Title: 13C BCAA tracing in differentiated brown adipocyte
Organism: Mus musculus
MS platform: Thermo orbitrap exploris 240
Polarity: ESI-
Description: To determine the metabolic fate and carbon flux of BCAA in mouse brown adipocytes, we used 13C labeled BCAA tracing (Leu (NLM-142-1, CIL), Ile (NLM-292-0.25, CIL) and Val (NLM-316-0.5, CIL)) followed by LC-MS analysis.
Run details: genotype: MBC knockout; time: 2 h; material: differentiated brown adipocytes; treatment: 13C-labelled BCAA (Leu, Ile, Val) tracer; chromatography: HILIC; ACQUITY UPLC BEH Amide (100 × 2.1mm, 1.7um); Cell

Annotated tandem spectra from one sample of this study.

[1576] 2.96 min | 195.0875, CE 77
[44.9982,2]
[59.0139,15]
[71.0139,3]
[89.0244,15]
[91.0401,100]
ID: Ion formula C7H15O6-; adduct and structure open.
Candidates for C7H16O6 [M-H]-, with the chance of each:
  3-(2,3-dihydroxypropoxymethoxy)propane-1,2-diol, OCC(O)COCOCC(O)CO (20%)
  2-(1,3-dihydroxypropan-2-yloxymethoxy)propane-1,3-diol, OCC(CO)OCOC(CO)CO (5%)
  other (75%)
Peaks:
  m/z 59.0139 C2H3O2-
  m/z 89.0244 C3H5O3-
  m/z 91.0401 C3H7O3-

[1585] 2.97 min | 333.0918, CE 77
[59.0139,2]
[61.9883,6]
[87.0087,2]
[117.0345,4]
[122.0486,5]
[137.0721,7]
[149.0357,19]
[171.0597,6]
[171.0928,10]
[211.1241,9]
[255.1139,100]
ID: Ion formula C16H17N2O4S-; adduct and structure open.
Peaks:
  m/z 137.0721 C7H9N2O-
  m/z 149.0357 C7H5N2O2-
  m/z 171.0597 C7H11N2OS-
  m/z 171.0928 C11H11N2-
  m/z 211.1241 C14H15N2-
  m/z 255.1139 C15H15N2O2- loss of CH2O2S

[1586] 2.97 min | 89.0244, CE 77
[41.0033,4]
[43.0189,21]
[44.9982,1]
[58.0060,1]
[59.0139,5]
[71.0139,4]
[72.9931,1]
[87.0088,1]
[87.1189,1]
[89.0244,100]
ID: Ion formula C3H5O3-; adduct and structure open. Possibly formed in the source.
Peaks:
  m/z 41.0033 C2HO- loss of CH4O2
  m/z 43.0189 C2H3O- loss of CH2O2
  m/z 44.9982 CHO2- loss of C2H4O
  m/z 59.0139 C2H3O2- loss of CH2O
  m/z 71.0139 C3H3O2- loss of H2O
  m/z 89.0244 C3H5O3- (precursor)

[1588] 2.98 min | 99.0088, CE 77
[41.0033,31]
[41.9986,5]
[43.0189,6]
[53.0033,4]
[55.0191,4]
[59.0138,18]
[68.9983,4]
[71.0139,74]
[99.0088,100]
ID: Ion formula C4H3O3-; adduct and structure open.
Peaks:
  m/z 41.0033 C2HO- loss of C2H2O2
  m/z 43.0189 C2H3O- loss of C2O2
  m/z 53.0033 C3HO- loss of CH2O2
  m/z 55.0191 C3H3O- loss of CO2
  m/z 68.9983 C3HO2- loss of CH2O
  m/z 71.0139 C3H3O2- loss of CO
  m/z 99.0088 C4H3O3- (precursor)

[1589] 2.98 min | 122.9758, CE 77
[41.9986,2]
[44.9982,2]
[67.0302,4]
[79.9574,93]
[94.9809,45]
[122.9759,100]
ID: Likely formula C2H4O4S ([M-H]-, ion C2H3O4S-). Class: Organic sulfonic acids and derivatives.
Candidates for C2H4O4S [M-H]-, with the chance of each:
  Sulfoacetaldehyde, O=CCS(=O)(=O)O (48%)
  oxirane-2-sulfonic acid, O=S(=O)(O)C1CO1 (4%)
  other (48%)
Peaks:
  m/z 94.9809 CH3O3S- loss of CO
  m/z 122.9759 C2H3O4S- (precursor)

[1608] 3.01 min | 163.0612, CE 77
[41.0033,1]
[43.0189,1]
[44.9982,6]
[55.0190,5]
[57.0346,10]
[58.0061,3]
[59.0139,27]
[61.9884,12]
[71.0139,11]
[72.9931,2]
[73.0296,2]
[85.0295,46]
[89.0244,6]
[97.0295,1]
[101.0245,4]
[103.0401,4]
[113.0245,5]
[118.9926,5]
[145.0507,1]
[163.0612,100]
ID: Ion formula C6H11O5-; adduct and structure open.
Peaks:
  m/z 44.9982 CHO2-
  m/z 55.0190 C3H3O-
  m/z 57.0346 C3H5O-
  m/z 59.0139 C2H3O2-
  m/z 71.0139 C3H3O2- loss of C3H8O3
  m/z 72.9931 C2HO3- loss of C4H10O2
  m/z 73.0296 C3H5O2- loss of C3H6O3
  m/z 85.0295 C4H5O2- loss of C2H6O3
  m/z 89.0244 C3H5O3- loss of C3H6O2
  m/z 101.0245 C4H5O3- loss of C2H6O2
  m/z 103.0401 C4H7O3- loss of C2H4O2
  m/z 113.0245 C5H5O3- loss of CH6O2
  m/z 163.0612 C6H11O5- (precursor)

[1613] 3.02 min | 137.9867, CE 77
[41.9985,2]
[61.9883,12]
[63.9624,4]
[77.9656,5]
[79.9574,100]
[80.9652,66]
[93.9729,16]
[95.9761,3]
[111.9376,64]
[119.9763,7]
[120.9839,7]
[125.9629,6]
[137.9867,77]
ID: Ion formula C2H4NO4S-; adduct and structure open. Class: Organic sulfonic acids and derivatives.
Peaks:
  m/z 80.9652 HO3S- loss of C2H3NO
  m/z 119.9763 C2H2NO3S- loss of H2O
  m/z 137.9867 C2H4NO4S- (precursor)

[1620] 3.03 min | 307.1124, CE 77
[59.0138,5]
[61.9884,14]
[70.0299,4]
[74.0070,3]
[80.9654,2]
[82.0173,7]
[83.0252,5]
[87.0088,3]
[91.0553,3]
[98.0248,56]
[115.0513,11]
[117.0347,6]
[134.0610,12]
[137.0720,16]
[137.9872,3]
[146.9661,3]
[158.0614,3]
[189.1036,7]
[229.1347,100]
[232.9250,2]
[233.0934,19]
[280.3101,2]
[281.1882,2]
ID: Ion formula C15H19N2O3S-; adduct and structure open. Class: Carboxylic acids and derivatives.
Peaks:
  m/z 59.0138 C2H3O2-
  m/z 83.0252 C3H3N2O-
  m/z 98.0248 C4H4NO2-
  m/z 115.0513 C4H7N2O2-
  m/z 117.0347 C8H5O-
  m/z 134.0610 C8H8NO-
  m/z 137.0720 C7H9N2O-
  m/z 189.1036 C11H13N2O-
  m/z 229.1347 C14H17N2O- loss of CH2O2S
  m/z 233.0934 C12H13N2O3- loss of C3H6S

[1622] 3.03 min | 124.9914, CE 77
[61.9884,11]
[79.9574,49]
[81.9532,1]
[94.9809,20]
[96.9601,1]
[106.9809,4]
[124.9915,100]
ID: Ion formula C2H5O4S-; adduct and structure open. Class: Organic sulfonic acids and derivatives.
Peaks:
  m/z 94.9809 CH3O3S- loss of CH2O
  m/z 106.9809 C2H3O3S- loss of H2O
  m/z 124.9915 C2H5O4S- (precursor)

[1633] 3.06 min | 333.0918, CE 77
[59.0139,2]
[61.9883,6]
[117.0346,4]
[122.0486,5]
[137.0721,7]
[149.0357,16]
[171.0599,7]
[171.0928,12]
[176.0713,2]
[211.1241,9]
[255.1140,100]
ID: Ion formula C16H17N2O4S-; adduct and structure open.
Peaks:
  m/z 137.0721 C7H9N2O-
  m/z 149.0357 C7H5N2O2-
  m/z 171.0599 C7H11N2OS-
  m/z 171.0928 C11H11N2-
  m/z 211.1241 C14H15N2-
  m/z 255.1140 C15H15N2O2- loss of CH2O2S

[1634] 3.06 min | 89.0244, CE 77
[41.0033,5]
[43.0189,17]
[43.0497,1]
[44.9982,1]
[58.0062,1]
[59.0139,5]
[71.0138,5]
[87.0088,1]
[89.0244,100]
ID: Ion formula C3H5O3-; adduct and structure open. Possibly formed in the source.
Peaks:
  m/z 41.0033 C2HO- loss of CH4O2
  m/z 43.0189 C2H3O- loss of CH2O2
  m/z 44.9982 CHO2- loss of C2H4O
  m/z 59.0139 C2H3O2- loss of CH2O
  m/z 71.0138 C3H3O2- loss of H2O
  m/z 89.0244 C3H5O3- (precursor)

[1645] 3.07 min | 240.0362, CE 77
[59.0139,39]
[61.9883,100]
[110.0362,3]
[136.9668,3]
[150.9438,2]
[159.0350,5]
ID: Tentative composition C6H10NO9-.
Peaks:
  m/z 59.0139 C2H3O2-

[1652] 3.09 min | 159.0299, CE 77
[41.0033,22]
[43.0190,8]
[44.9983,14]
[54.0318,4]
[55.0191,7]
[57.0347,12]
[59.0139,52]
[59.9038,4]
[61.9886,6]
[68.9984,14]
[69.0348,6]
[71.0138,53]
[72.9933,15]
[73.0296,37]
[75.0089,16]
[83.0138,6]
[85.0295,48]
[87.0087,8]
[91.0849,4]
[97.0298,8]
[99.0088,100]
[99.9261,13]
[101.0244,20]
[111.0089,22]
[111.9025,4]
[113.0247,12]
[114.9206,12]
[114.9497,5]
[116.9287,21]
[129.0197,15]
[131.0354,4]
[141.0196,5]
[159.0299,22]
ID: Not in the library, but it fragments like 2,3,4,5-tetrahydroxy-6-oxohexanoic acid (O=CC(O)C(O)C(O)C(O)C(=O)O) offset by -34.0055 = -H2O2. Formula C6H8O5, [M-H]-. The formula is firmer than the structure.
Peaks:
  m/z 41.0033 C2HO-
  m/z 43.0190 C2H3O-
  m/z 44.9983 CHO2-
  m/z 55.0191 C3H3O-
  m/z 57.0347 C3H5O-
  m/z 59.0139 C2H3O2-
  m/z 68.9984 C3HO2- loss of C3H6O3
  m/z 71.0138 C3H3O2- loss of C3H4O3
  m/z 72.9933 C2HO3- loss of C4H6O2
  m/z 73.0296 C3H5O2- loss of C3H2O3
  m/z 75.0089 C2H3O3- loss of C4H4O2
  m/z 83.0138 C4H3O2- loss of C2H4O3
  m/z 85.0295 C4H5O2- loss of C2H2O3
  m/z 97.0298 C5H5O2- loss of CH2O3
  m/z 99.0088 C4H3O3- loss of C2H4O2
  m/z 101.0244 C4H5O3- loss of C2H2O2
  m/z 113.0247 C5H5O3- loss of CH2O2
  m/z 129.0197 C5H5O4- loss of CH2O
  m/z 131.0354 C5H7O4- loss of CO
  m/z 141.0196 C6H5O4- loss of H2O
  m/z 159.0299 C6H7O5- (precursor)

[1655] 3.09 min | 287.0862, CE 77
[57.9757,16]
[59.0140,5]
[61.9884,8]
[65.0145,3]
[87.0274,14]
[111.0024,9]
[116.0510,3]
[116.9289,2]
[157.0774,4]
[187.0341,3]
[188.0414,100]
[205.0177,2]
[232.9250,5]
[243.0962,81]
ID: Likely formula C15H16N2O2S ([M-H]-, ion C15H15N2O2S-).
Peaks:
  m/z 57.9757 CNS-
  m/z 59.0140 C2H3O2-
  m/z 87.0274 C4H7S-
  m/z 111.0024 C4H3N2S-
  m/z 188.0414 C10H8N2S-•
  m/z 243.0962 C14H15N2S- loss of CO2

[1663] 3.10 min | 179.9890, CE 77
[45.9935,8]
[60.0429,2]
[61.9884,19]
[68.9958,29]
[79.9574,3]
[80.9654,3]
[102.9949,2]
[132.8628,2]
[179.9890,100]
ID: Not annotated.

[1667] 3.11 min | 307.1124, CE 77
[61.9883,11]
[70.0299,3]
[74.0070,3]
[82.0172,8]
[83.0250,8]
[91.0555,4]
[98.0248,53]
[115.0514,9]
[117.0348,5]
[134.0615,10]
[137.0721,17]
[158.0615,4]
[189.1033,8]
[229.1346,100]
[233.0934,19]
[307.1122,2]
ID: Ion formula C15H19N2O3S-; adduct and structure open. Class: Carboxylic acids and derivatives.
Peaks:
  m/z 83.0250 C3H3N2O-
  m/z 91.0555 C7H7-
  m/z 98.0248 C4H4NO2-
  m/z 115.0514 C4H7N2O2-
  m/z 117.0348 C8H5O-
  m/z 134.0615 C8H8NO-
  m/z 137.0721 C7H9N2O-
  m/z 189.1033 C11H13N2O-
  m/z 229.1346 C14H17N2O- loss of CH2O2S
  m/z 233.0934 C12H13N2O3- loss of C3H6S
  m/z 307.1122 C15H19N2O3S- (precursor)

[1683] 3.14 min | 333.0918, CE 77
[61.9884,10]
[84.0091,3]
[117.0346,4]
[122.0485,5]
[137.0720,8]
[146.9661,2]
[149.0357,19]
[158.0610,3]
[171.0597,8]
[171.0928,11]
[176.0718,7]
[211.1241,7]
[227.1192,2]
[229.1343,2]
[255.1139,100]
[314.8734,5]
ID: Ion formula C16H17N2O4S-; adduct and structure open.
Peaks:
  m/z 137.0720 C7H9N2O-
  m/z 149.0357 C7H5N2O2-
  m/z 171.0597 C7H11N2OS-
  m/z 171.0928 C11H11N2-
  m/z 176.0718 C10H10NO2-
  m/z 211.1241 C14H15N2-
  m/z 255.1139 C15H15N2O2- loss of CH2O2S

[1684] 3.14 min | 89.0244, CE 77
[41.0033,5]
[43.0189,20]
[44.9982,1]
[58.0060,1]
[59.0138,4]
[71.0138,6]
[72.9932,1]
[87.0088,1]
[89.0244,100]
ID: Ion formula C3H5O3-; adduct and structure open. Possibly formed in the source.
Peaks:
  m/z 41.0033 C2HO- loss of CH4O2
  m/z 43.0189 C2H3O- loss of CH2O2
  m/z 44.9982 CHO2- loss of C2H4O
  m/z 59.0138 C2H3O2- loss of CH2O
  m/z 71.0138 C3H3O2- loss of H2O
  m/z 89.0244 C3H5O3- (precursor)
